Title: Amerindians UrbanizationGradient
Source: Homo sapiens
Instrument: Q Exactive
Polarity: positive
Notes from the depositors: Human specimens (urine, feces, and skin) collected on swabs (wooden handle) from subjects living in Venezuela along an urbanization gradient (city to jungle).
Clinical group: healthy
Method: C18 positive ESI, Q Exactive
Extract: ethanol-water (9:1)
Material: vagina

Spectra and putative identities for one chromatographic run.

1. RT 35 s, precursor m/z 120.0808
53.039;1%,
55.055;1%,
56.050;1%,
56.965;6%,
74.060;2%,
78.997;1%,
79.018;1%,
79.055;1%,
84.960;3%,
88.023;1%,
91.054;6% [C7H7+ (loss of CH3N)],
93.070;14% [C7H9+ (loss of HCN)],
95.049;3%,
97.008;7%,
97.029;1%,
97.992;1%,
102.091;2%,
102.971;1%,
103.054;28% [C8H7+ (loss of NH3)],
104.058;1%,
113.964;1%,
118.065;1%,
120.081;100% [precursor]
Annotation: Composition C8H10N+; not identified further.

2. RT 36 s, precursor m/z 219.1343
56.965;3%,
60.045;100% [C2H6NO+],
72.045;2%,
85.065;2%,
86.097;67% [C5H12N+],
87.056;6% [C3H7N2O+],
90.055;24% [C3H8NO2+],
103.075;2%,
116.034;5%,
121.065;4%,
124.076;4%,
128.107;4% [C7H14NO+ (loss of C2H5NO3)],
132.102;97% [C6H14NO2+ (loss of C3H5NO2)],
133.105;2%,
146.081;9%,
154.942;2%,
172.134;2%,
172.953;9%,
173.129;53% [C8H17N2O2+ (loss of CH2O2)],
184.097;7% [C9H14NO3+ (loss of H2O + NH3)],
185.081;3%,
189.044;2%,
190.963;3%,
191.059;4%,
201.123;10% [C9H17N2O3+ (loss of H2O)],
202.108;7% [C9H16NO4+ (loss of NH3)],
202.144;31%,
219.135;17% [precursor]
Annotation: Neutral formula C9H18N2O4 ([M+H]+); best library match Serylleucine, SMILES CC(C)CC(NC(=O)C(N)CO)C(=O)O. Isomers are not excluded. (Organic acids and derivatives > Carboxylic acids and derivatives)

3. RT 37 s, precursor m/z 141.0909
55.018;8% [C3H3O+ (loss of C5H10O)],
56.943;3%,
56.965;2%,
67.055;3%,
71.050;5% [C4H7O+ (loss of C4H6O)],
72.937;9%,
74.097;4%,
81.070;5% [C6H9+ (loss of C2H4O2)],
85.029;1%,
90.948;6%,
95.049;4% [C6H7O+ (loss of C2H6O)],
95.086;9% [C7H11+ (loss of CH2O2)],
97.065;100% [C6H9O+ (loss of C2H4O)],
98.068;3%,
99.044;2%,
99.081;2%,
100.024;1%,
105.070;1%,
108.958;1%,
113.060;2%,
113.096;1%,
113.964;23%,
116.966;3%,
117.966;2%,
123.081;4%,
124.076;1%,
131.974;12%,
141.091;6% [precursor]
Annotation: Composition C8H13O2+; not identified further.
Chance of each structure for C8H12O2 [M+H]+: ethenyl hex-2-enoate, C=COC(=O)C=CCCC (23%); 6-ethenoxyhex-1-en-3-one, C=COCCCC(=O)C=C (7%); CCCC=CC(=O)CC=O (in silico) (5%); 5-oxooct-6-enal, CC=CC(=O)CCCC=O (4%); ethenyl 4-methylpent-2-enoate, C=COC(=O)C=CC(C)C (4%); something else (57%)

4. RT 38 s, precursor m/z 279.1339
57.070;4%,
70.066;17% [C4H8N+ pyrrolinium (proline/pyrrolidine immonium)],
72.081;11% [C4H10N+],
81.070;1%,
91.054;4% [C7H7+ benzyl/tropylium],
105.070;6%,
114.055;3% [C5H8NO2+ from *N1CCCC1C(=O)O],
116.071;100% [C5H10NO2+ from *N1CCCC1C(=O)O],
117.074;1%,
119.050;6% [C8H7O+],
120.081;3% [C8H10N+ phenylalanine immonium],
121.065;3% [C8H9O+],
122.097;4%,
123.044;3%,
132.066;2%,
136.076;94% [C8H10NO+ tyrosine immonium],
137.079;3%,
147.044;3% [C9H7O2+],
149.024;19% [C8H5O3+],
161.060;2%,
167.070;1%,
191.070;4%,
208.097;10%,
233.070;2%,
262.108;3% [C14H16NO4+ (loss of NH3)],
262.144;14%,
279.134;19% [precursor]
Annotation: Level 2: tyrosyl-proline | C14H18N2O4 | [M+H]+ | NC(Cc1ccc(O)cc1)C(=O)N1CCCC1C(=O)O

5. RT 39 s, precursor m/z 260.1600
70.066;3%,
72.081;4% [C4H10N+],
74.097;39% [C4H12N+],
83.061;39% [C4H7N2+],
84.045;56% [C4H6NO+],
84.081;3%,
84.960;3%,
86.097;71% [C5H12N+],
101.071;11% [C4H9N2O+],
102.055;5% [C4H8NO2+],
116.071;9% [C5H10NO2+],
118.087;4%,
121.065;5% [C8H9O+],
129.066;12% [C5H9N2O2+],
132.102;70% [C6H14NO2+],
141.066;5% [C6H9N2O2+],
143.118;6% [C7H15N2O+],
187.144;4% [C9H19N2O2+ (loss of C2H3NO2)],
196.145;17% [C10H18N3O+ (loss of CH2O2 + H2O)],
197.129;78% [C10H17N2O2+ (loss of CH5NO2)],
215.059;9%,
219.054;4%,
225.125;7% [C11H17N2O3+ (loss of H2O + NH3)],
233.070;4%,
237.908;6%,
242.150;100% [C11H20N3O3+ (loss of H2O)],
243.134;61% [C11H19N2O4+ (loss of NH3)],
260.161;3% [precursor]
Annotation: Ion C11H22N3O4+, likely [M+H]+ of C11H21N3O4; structure open. Likely class: Carboxylic acids and derivatives.
Chance of each structure for C11H21N3O4 [M+H]+: Gln-Ile, CCC(C)C(NC(=O)C(N)CCC(N)=O)C(=O)O (10%); Gln-Leu, CC(C)CC(NC(=O)C(N)CCC(N)=O)C(=O)O (6%); something else (84%)

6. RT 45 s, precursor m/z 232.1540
60.081;8% [C3H10N+],
69.070;3%,
72.045;1%,
72.081;13% [C4H10N+],
74.060;13% [C3H8NO+],
84.045;5% [C4H6NO+],
84.960;2%,
85.029;71% [C4H5O2+],
86.097;77% [C5H12N+],
87.100;5%,
97.065;2%,
114.037;4%,
114.091;4%,
121.065;3%,
128.107;45% [C7H14NO+],
130.032;7%,
131.118;4%,
132.102;5% [C6H14NO2+],
144.102;3%,
145.134;57%,
169.061;6%,
169.134;5%,
173.081;14% [C8H13O4+ (loss of C3H9N)],
176.938;1%,
187.144;100%,
208.955;2%,
215.060;3%,
232.155;28% [precursor]
Annotation: Lipid: CAR 4:0 (C11H21NO4, [M+H]+).

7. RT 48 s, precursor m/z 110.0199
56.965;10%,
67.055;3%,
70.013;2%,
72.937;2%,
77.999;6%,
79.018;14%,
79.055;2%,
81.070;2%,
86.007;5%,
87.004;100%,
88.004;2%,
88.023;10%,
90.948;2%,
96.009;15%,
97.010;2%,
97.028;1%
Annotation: Unassigned.

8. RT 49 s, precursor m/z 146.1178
55.055;3%,
56.965;1%,
60.045;1%,
69.070;2%,
72.045;3%,
72.081;2%,
79.055;2%,
83.086;4%,
86.097;18% [C5H12N+ (loss of C2H4O2)],
87.100;2%,
100.112;100% [C6H14N+ (loss of CH2O2)],
101.115;3%,
103.054;2%,
105.070;91%,
106.073;5%,
122.019;7%,
123.965;5%,
124.015;2%,
128.107;13% [C7H14NO+ (loss of H2O)],
129.111;2%,
146.118;2% [precursor]
Annotation: Composition C7H16NO2+; not identified further.

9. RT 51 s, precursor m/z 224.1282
89.042;1%,
93.070;1%,
95.049;1%,
99.044;1%,
105.070;100% [C8H9+],
106.073;4%,
113.964;2%,
119.086;1%,
120.081;4% [C8H10N+],
121.065;4% [C8H9O+],
122.097;5% [C8H12N+],
129.070;2%,
134.097;6% [C9H12N+ (loss of C3H6O3)],
141.959;2%,
149.023;2%,
155.975;5%,
156.984;2%,
159.969;2%,
164.107;15% [C10H14NO+ (loss of C2H4O2)],
166.086;2%,
174.993;1%,
177.957;4%,
183.100;4%,
188.108;2%,
194.118;1%,
200.973;5%,
206.117;2%,
224.128;43% [precursor]
Annotation: Composition C12H18NO3+; not identified further.

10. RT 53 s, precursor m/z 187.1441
60.045;2% [C2H6NO+],
69.070;2% [C5H9+],
72.045;7% [C3H6NO+],
81.070;2%,
86.097;60% [C5H12N+],
87.100;1%,
99.080;1%,
109.065;1%,
123.081;2%,
128.107;81% [C7H14NO+ from *CCCCCNC(C)=O],
129.111;1%,
141.091;3%,
145.134;100% [C7H17N2O+ (loss of C2H2O)],
146.137;2%,
169.134;3% [C9H17N2O+ (loss of H2O)],
187.144;23% [precursor]
Annotation: [M+H]+, C9H18N2O2, CC(=O)NCCCCCNC(C)=O, N-(5-acetamidopentyl)acetamide [level 2] Isomers are not excluded.

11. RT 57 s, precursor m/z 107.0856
53.039;1%,
56.965;2%,
65.039;7% [C5H5+ (loss of C3H6)],
67.055;6% [C5H7+ (loss of C3H4)],
79.055;76% [C6H7+ (loss of C2H4)],
80.058;4%,
87.004;1%,
91.054;100% [C7H7+ (loss of CH4)],
92.057;2%,
92.063;3%,
95.049;6%,
97.008;1%,
104.058;2%,
105.070;41%,
107.086;80% [precursor]
Annotation: Composition C8H11+; not identified further.

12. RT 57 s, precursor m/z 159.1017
55.018;3%,
55.935;8%,
71.049;2%,
72.081;2%,
72.937;5%,
81.070;10% [C6H9+ (loss of C2H6O3)],
88.969;2%,
90.948;5%,
95.086;8% [C7H11+ (loss of CH2O2 + H2O)],
97.008;1%,
97.065;100% [C6H9O+ (loss of C2H6O2)],
98.068;3%,
99.044;1%,
99.080;3%,
106.992;2%,
107.950;1%,
113.964;23%,
118.047;2%,
123.081;7% [C8H11O+ (loss of 2 H2O)],
125.003;4%,
125.961;3%,
128.951;9%,
131.974;12%,
135.945;5%,
141.091;38% [C8H13O2+ (loss of H2O)],
141.959;2%,
146.961;8%,
153.956;4%
Annotation: Ion C8H15O3+, likely [M+H]+ of C8H14O3; structure open.

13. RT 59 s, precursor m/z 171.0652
55.055;7% [C4H7+],
65.039;5% [C5H5+],
72.045;14%,
79.054;4% [C6H7+ (loss of C2H4O4)],
83.049;9% [C5H7O+ (loss of C3H4O3)],
83.086;8% [C6H11+ (loss of C2O4)],
84.960;4%,
88.953;8%,
89.071;23%,
93.070;4% [C7H9+ (loss of CH2O4)],
97.065;7% [C6H9O+ (loss of C2H2O3)],
97.101;5%,
107.086;7%,
109.041;5%,
111.044;55% [C6H7O2+ (loss of C2H4O2)],
111.080;4%,
118.046;13%,
125.060;9% [C7H9O2+ (loss of CH2O2)],
125.096;9%,
130.967;6%,
139.039;100% [C7H7O3+ (loss of CH4O)],
142.058;4%,
144.062;5%,
148.977;13%,
153.055;4% [C8H9O3+ (loss of H2O)],
153.091;4%,
155.034;5% [C7H7O4+ (loss of CH4)],
171.065;13% [precursor]
Annotation: Ion C8H11O4+, likely [M+H]+ of C8H10O4; structure open.

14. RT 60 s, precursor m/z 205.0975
107.086;1%,
118.065;7% [C8H8N+ (loss of C3H5NO2)],
132.081;4% [C9H10N+ (loss of C2H3NO2)],
141.092;1%,
144.081;12% [C10H10N+ (loss of CH3NO2)],
146.060;74% [C9H8NO+ (loss of C2H5NO)],
147.064;1%,
149.023;1%,
159.092;8% [C10H11N2+ (loss of CH2O2)],
169.087;1%,
170.060;4% [C11H8NO+ (loss of H2O + NH3)],
187.028;1%,
188.071;100% [C11H10NO2+ (loss of NH3)],
189.074;3%,
205.098;2% [precursor]
Annotation: Neutral formula C11H12N2O2 ([M+H]+); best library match Tryptophan, SMILES NC(Cc1c[nH]c2ccccc12)C(=O)O. The spectrum does not separate it from O=C(O)CNCc1c[nH]c2ccccc12.

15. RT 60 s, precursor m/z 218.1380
71.086;5% [C5H11+],
81.070;7% [C6H9+],
84.960;5%,
93.070;4% [C7H9+],
95.049;15% [C6H7O+],
95.060;5%,
97.065;5% [C6H9O+],
99.044;16% [C5H7O2+],
102.055;28% [C4H8NO2+],
107.049;5% [C7H7O+],
109.101;5% [C8H13+],
111.081;13% [C7H11O+],
119.086;5% [C9H11+ (loss of CH9NO4)],
123.081;16% [C8H11O+ (loss of C2H9NO3)],
141.091;5% [C8H13O2+ (loss of C2H7NO2)],
154.942;16%,
158.118;100% [C8H16NO2+ (loss of C2H4O2)],
165.091;15% [C10H13O2+ (loss of 2 H2O + NH3)],
172.134;73% [C9H18NO2+ (loss of CH2O2)],
172.953;57%,
176.972;5%,
183.066;6%,
183.102;48% [C10H15O3+ (loss of H2O + NH3)],
190.964;21%,
194.944;48%,
195.968;6%,
199.063;7%,
218.139;90% [precursor]
Annotation: Composition C10H20NO4+; not identified further.

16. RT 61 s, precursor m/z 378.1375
50.030;2%,
53.941;2%,
64.064;2%,
67.047;2%,
70.065;6%,
72.081;3%,
77.920;2%,
81.070;2%,
85.029;13% [C4H5O2+],
95.049;4% [C6H7O+],
121.065;3%,
123.044;13% [C7H7O2+],
136.076;4%,
137.059;3%,
140.047;49% [C7H8O3+•],
155.070;64% [C8H11O3+],
156.075;2%,
167.034;3%,
181.050;10% [C9H9O4+],
181.086;45% [C10H13O3+],
199.060;100% [C9H11O5+],
199.096;22% [C10H15O4+],
261.857;2%,
313.896;2%,
374.458;2%
Annotation: Glucosyringic acid, COc1cc(C(=O)O)cc(OC)c1OC1OC(CO)C(O)C(O)C1O or a close isomer (C15H20O10, [M+NH4]+). Likely class: Tannins.
Chance of each structure for C15H20O10 [M+NH4]+: Glucosyringic acid, COc1cc(C(=O)O)cc(OC)c1OC1OC(CO)C(O)C(O)C1O (35%); Benzoic acid + 1O, 2MeO, O-Hex, COc1cc(C(=O)OC2OC(CO)C(O)C(O)C2O)cc(OC)c1O (18%); something else (47%)

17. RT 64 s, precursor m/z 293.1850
70.065;15% [C4H8N+],
83.061;6% [C4H7N2+],
84.045;4% [C4H6NO+],
84.081;26% [C5H10N+],
84.960;3%,
86.097;51% [C5H12N+],
93.070;4% [C7H9+],
105.070;8% [C8H9+],
120.081;17% [C8H10N+],
121.065;3% [C8H9O+],
122.097;8% [C8H12N+],
133.065;4% [C9H9O+],
136.075;5% [C8H10NO+],
137.060;4% [C8H9O2+],
149.096;3% [C10H13O+],
161.060;40% [C10H9O2+],
166.086;15% [C9H12NO2+],
167.071;20% [C9H11O3+],
191.070;15% [C11H11O3+],
192.076;3%,
193.086;15% [C11H13O3+],
208.097;19% [C11H14NO3+ (loss of C5H11N)],
231.113;9% [C13H15N2O2+ (loss of C3H10O)],
276.133;17%,
276.160;45% [C16H22NO3+ (loss of NH3)],
277.118;5%,
282.212;3%,
293.186;100% [precursor]
Annotation: Composition C16H25N2O3+; not identified further.

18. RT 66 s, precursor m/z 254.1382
57.070;2%,
59.050;1%,
70.065;1%,
84.960;2%,
87.044;2%,
89.060;3%,
95.049;1%,
103.039;6% [C4H7O3+],
105.070;47% [C8H9+],
106.073;1%,
109.065;1%,
109.101;1%,
121.086;1%,
133.086;1%,
134.096;7% [C9H12N+],
146.097;2%,
165.974;1%,
170.058;3%,
176.107;1%,
195.066;1%,
212.946;1%,
213.923;4%,
218.118;5% [C13H16NO2+ (loss of 2 H2O)],
223.094;1%,
231.053;1%,
236.128;100% [C13H18NO3+ (loss of H2O)],
237.132;4%,
254.138;9% [precursor]
Annotation: Ion C13H20NO4+, likely [M+H]+ of C13H19NO4; structure open. Likely class: Benzene and substituted derivatives.

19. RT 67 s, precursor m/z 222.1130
58.066;28% [C3H8N+],
67.055;3% [C5H7+],
70.066;3% [C4H8N+],
81.070;3% [C6H9+],
90.977;3%,
91.055;11% [C7H7+],
101.060;3% [C5H9O2+],
105.070;13% [C8H9+],
109.065;3% [C7H9O+],
109.101;3% [C8H13+],
114.055;6% [C5H8NO2+],
119.049;26% [C8H7O+],
120.081;25% [C8H10N+],
121.065;6% [C8H9O+],
123.081;3% [C8H11O+ (loss of C4H5NO2)],
135.044;9% [C8H7O2+ (loss of C4H9NO)],
149.023;8% [C8H5O3+ (loss of C4H11N)],
161.060;8% [C10H9O2+ (loss of C2H7NO)],
163.038;8% [C9H7O3+ (loss of C3H9N)],
166.087;13% [C9H12NO2+ (loss of C3H4O)],
167.071;7% [C9H11O3+ (loss of C3H5N)],
176.982;6%,
177.103;3%,
178.123;24% [C11H16NO+ (loss of CO2)],
181.084;22%,
199.998;3%,
205.122;3%,
222.113;100% [precursor]
Annotation: Composition C12H16NO3+; not identified further.

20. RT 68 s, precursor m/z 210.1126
55.018;14% [C3H3O+],
56.965;10%,
74.024;35% [C2H4NO2+],
84.960;16%,
87.044;11% [C4H7O2+],
93.070;12% [C7H9+],
95.049;10% [C6H7O+],
99.044;22% [C5H7O2+],
105.070;13% [C8H9+],
107.085;12% [C8H11+],
109.065;22% [C7H9O+],
109.101;10% [C8H13+],
119.086;10% [C9H11+ (loss of C2H5NO3)],
121.065;18% [C8H9O+ (loss of C3H7NO2)],
121.102;10%,
123.081;19% [C8H11O+ (loss of C3H5NO2)],
129.070;31% [C10H9+ (loss of CH7NO3)],
131.086;12% [C10H11+ (loss of CH5NO3)],
146.097;100% [C10H12N+ (loss of CH2O2 + H2O)],
149.060;10% [C9H9O2+ (loss of C2H7NO)],
149.096;14% [C10H13O+ (loss of CH3NO2)],
151.075;22% [C9H11O2+ (loss of C2H5NO)],
157.065;18% [C11H9O+ (loss of 2 H2O + NH3)],
164.107;17% [C10H14NO+ (loss of CH2O2)],
186.965;15%,
187.028;15%,
192.102;55% [C11H14NO2+ (loss of H2O)],
210.112;26% [precursor]
Annotation: Ion C11H16NO3+, likely [M+H]+ of C11H15NO3; structure open.

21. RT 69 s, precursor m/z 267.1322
56.050;6% [C3H6N+],
58.066;2% [C3H8N+],
74.060;100% [C3H8NO+],
81.070;1%,
84.044;3% [C4H6NO+],
84.959;4%,
99.044;1%,
101.071;1% [C4H9N2O+],
102.970;1%,
105.070;1%,
113.963;1%,
120.081;39% [C8H10N+],
121.064;3%,
123.080;2%,
166.086;58% [C9H12NO2+],
193.017;12%,
203.117;3% [C12H15N2O+ (loss of CH2O2 + H2O)],
209.078;2%,
209.117;4%,
211.028;13%,
220.905;1%,
221.129;11% [C12H17N2O2+ (loss of CH2O2)],
221.163;1%,
239.022;3%,
245.010;2%,
249.122;4%,
251.175;2%,
257.033;5%
Annotation: [M+H]+ of C13H18N2O4. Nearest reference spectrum H-Thr-Phe-OH, CC(O)C(N)C(=O)NC(Cc1ccccc1)C(=O)O; the fit is partial, so an isomer is as likely.

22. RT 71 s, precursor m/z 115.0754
55.055;4% [C4H7+ (loss of C2H4O2)],
55.935;1%,
56.965;17%,
67.055;2%,
69.070;100% [C5H9+ (loss of CH2O2)],
70.066;4%,
70.074;3%,
71.029;4%,
72.028;1%,
72.937;3%,
73.065;14% [C4H9O+ (loss of C2H2O)],
79.054;3%,
80.035;1%,
90.948;1%,
91.057;2%,
96.081;2%,
97.065;7% [C6H9O+ (loss of H2O)],
115.075;7% [precursor]
Annotation: Ion C6H11O2+, likely [M+H]+ of C6H10O2; structure open. Likely class: Lactones.
Chance of each structure for C6H10O2 [M+H]+: Caprolactone, O=C1CCCCCO1 (27%); 5-Hexanolide, CC1CCCC(=O)O1 (5%); Gamma-Caprolactone, CCC1CCC(=O)O1 (4%); something else (64%)
